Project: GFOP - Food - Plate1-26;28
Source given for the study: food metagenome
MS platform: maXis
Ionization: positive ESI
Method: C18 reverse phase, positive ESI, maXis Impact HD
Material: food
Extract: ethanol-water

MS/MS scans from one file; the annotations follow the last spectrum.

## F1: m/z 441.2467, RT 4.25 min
441.247:999[C21H38NaO8+ (precursor)] 203.053:180[C6H12NaO6+] 201.038:132[C6H10NaO6+] 261.184:98[C15H26NaO2+ (C6H12O6 lost)] 263.198:78[C15H28NaO2+ (C6H10O6 lost)] 439.229:25 204.056:23 262.188:23 397.187:22 264.201:18 159.001:14 189.164:11[C14H21+]
## F2: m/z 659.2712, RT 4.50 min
474.168:999[C26H24N3O6+ (C9H15NO3 lost)] 627.246:549[C34H35N4O8+ (CH4O lost)] 325.118:433[C18H17N2O4+] 204.067:429[C11H10NO3+] 628.252:249 303.134:238[C16H19N2O4+] 462.164:214 432.156:194[C24H22N3O5+] 475.170:192 585.235:163[C32H33N4O7+ (C3H6O2 lost)] 166.087:159[C9H12NO2+] 287.103:153[C15H15N2O4+] 326.121:139 190.053:125
## F3: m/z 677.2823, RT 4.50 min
627.245:999[C34H35N4O8+ (CH6O2 lost)] 474.166:920 325.119:462[C18H17N2O4+] 628.248:419 204.067:342[C11H10NO3+] 475.170:317 303.134:298[C16H19N2O4+] 462.167:287[C25H24N3O6+] 585.235:202[C32H33N4O7+ (C3H8O3 lost)] 285.124:189[C16H17N2O3+] 166.087:179[C9H12NO2+] 506.193:154[C27H28N3O7+ (C8H13NO3 lost)] 659.271:113[C35H39N4O9+ (H2O lost)] 415.153:110[C21H23N2O7+]
## F4: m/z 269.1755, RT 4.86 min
93.071:999[C7H9+ (C8H16O4 lost)] 159.117:800[C12H15+ (C3H10O4 lost)] 133.102:647[C10H13+ (C5H12O4 lost)] 131.087:636 81.071:584[C6H9+ (C9H16O4 lost)] 117.072:489 107.086:436[C8H11+ (C7H14O4 lost)] 91.057:427 149.133:391[C11H17+ (C4H8O4 lost)] 269.177:383[C15H25O4+ (precursor)] 95.087:380[C7H11+ (C8H14O4 lost)] 105.072:313 97.066:286[C6H9O+ (C9H16O3 lost)] 79.057:278
## F5: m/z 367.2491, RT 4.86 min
275.202:999[C18H27O2+ (C3H8O3 lost)] 119.087:354[C9H11+] 269.177:335[C15H25O4+ (C6H10O lost)] 147.118:309[C11H15+] 145.102:270[C11H13+] 159.117:262[C12H15+] 133.102:258[C10H13+] 93.071:254 131.087:254[C10H11+] 105.072:249 121.103:240 95.087:222 107.086:220[C8H11+] 81.072:191
## F6: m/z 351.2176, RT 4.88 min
269.190:999[C19H25O+ (CH6O4 lost)] 287.201:679[C19H27O2+ (CH2O2 + H2O lost)] 333.205:595 121.102:512[C9H13+] 241.195:464 251.179:435[C19H23+ (CH8O5 lost)] 149.097:425[C10H13O+] 145.101:423 109.102:419[C8H13+] 147.118:397[C11H15+] 195.102:391[C11H15O3+ (C9H16O2 lost)] 119.086:380[C9H11+] 93.071:374 171.118:366[C13H15+ (C7H16O5 lost)]
## F7: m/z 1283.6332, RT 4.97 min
441.374:999[C30H49O2+] 163.061:646[C6H11O5+] 423.362:638[C30H47O+] 325.114:438[C12H21O10+] 145.050:353[C6H9O4+] 442.377:307 339.092:209[C12H19O11+] 424.367:200 321.083:164[C12H17O10+] 207.174:92[C14H23O+] 326.117:89 217.197:87[C16H25+] 585.417:81 603.429:68
## F8: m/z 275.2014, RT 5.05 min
105.071:999[C8H9+ (C10H18O2 lost)] 147.118:818[C11H15+ (C7H12O2 lost)] 119.086:807[C9H11+ (C9H16O2 lost)] 133.102:676[C10H13+ (C8H14O2 lost)] 275.201:613[C18H27O2+ (precursor)] 91.056:469 145.101:413 117.071:398[C9H9+ (C9H18O2 lost)] 131.086:392[C10H11+ (C8H16O2 lost)] 93.071:239[C7H9+ (C11H18O2 lost)] 159.118:229[C12H15+ (C6H12O2 lost)] 95.087:156[C7H11+ (C11H16O2 lost)] 149.096:146[C10H13O+ (C8H14O lost)] 79.057:133
## F9: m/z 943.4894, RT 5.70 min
423.363:999[C30H47O+] 441.373:801[C30H49O2+] 141.019:575[C6H5O4+] 159.029:444[C6H7O5+] 424.367:325 442.377:309 177.040:290[C6H9O6+] 203.180:182[C15H23+] 353.072:146[C12H17O12+] 335.060:134 405.352:132[C30H45+] 599.395:108[C36H55O7+] 221.191:107[C15H25O+] 317.049:102
## F10: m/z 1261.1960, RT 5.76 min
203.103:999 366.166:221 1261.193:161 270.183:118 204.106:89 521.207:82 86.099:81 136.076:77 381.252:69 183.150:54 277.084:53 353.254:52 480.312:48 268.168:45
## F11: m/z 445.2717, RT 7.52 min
155.012:999[C3H8O5P+] 183.042:436[C5H12O5P+] 98.986:332 156.013:57 263.237:37

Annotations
F1 (441.2467): Likely formula C21H38O8 ([M+Na]+, ion C21H38NaO8+).
F2 (659.2712): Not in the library, but it fragments like Ep-PxB-6 (C=CC1=C(C)C(=Cc2[nH]c(C3c4[nH]c(Cc5[nH]c(C=O)c(C)c5CCO)c(C)c4C(=O)C3C(=O)OC)c(CCC(=O)O)c2C)NC1=O) offset by +15.9949 = +O. Formula C35H38N4O9, [M+H]+. Reads as an extra oxygen (hydroxylated or oxidized form). The formula is firmer than the structure.
F3 (677.2823): Likely formula C35H40N4O10 ([M+H]+, ion C35H41N4O10+). Class: Tetrapyrroles and derivatives.
Chance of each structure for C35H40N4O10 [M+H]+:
- Ep-PxB-3, COC(=O)C1C(=O)c2c([nH]c(Cc3[nH]c(C=O)c(C)c3CCO)c2C)C1c1[nH]c(C=C2NC(=O)C(C(O)CO)=C2C)c(C)c1CCC(=O)O (in silico): 0.11
- not listed: 0.89
F4 (269.1755): Composition C15H25O4+; not identified further.
F5 (367.2491): Likely formula C21H34O5 ([M+H]+, ion C21H35O5+).
Chance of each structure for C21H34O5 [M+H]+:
- CCC=CCC1C(=O)C=CC1CCCCCCCC(=O)OCC(O)CO: 0.46
- not listed: 0.54
F6 (351.2176): Composition C20H31O5+; not identified further.
F7 (1283.6332): Composition C60H99O29+; not identified further. Class: Prenol lipids.
F8 (275.2014): Composition C18H27O2+; not identified further. Class: Fatty Acyls.
F9 (943.4894): Likely formula C47H74O19 ([M+H]+, ion C47H75O19+). Class: Prenol lipids.
F10 (1261.1960): Unassigned.
F11 (445.2717): Composition C23H42O6P+; not identified further. Another ion of the same compound would help confirm this.
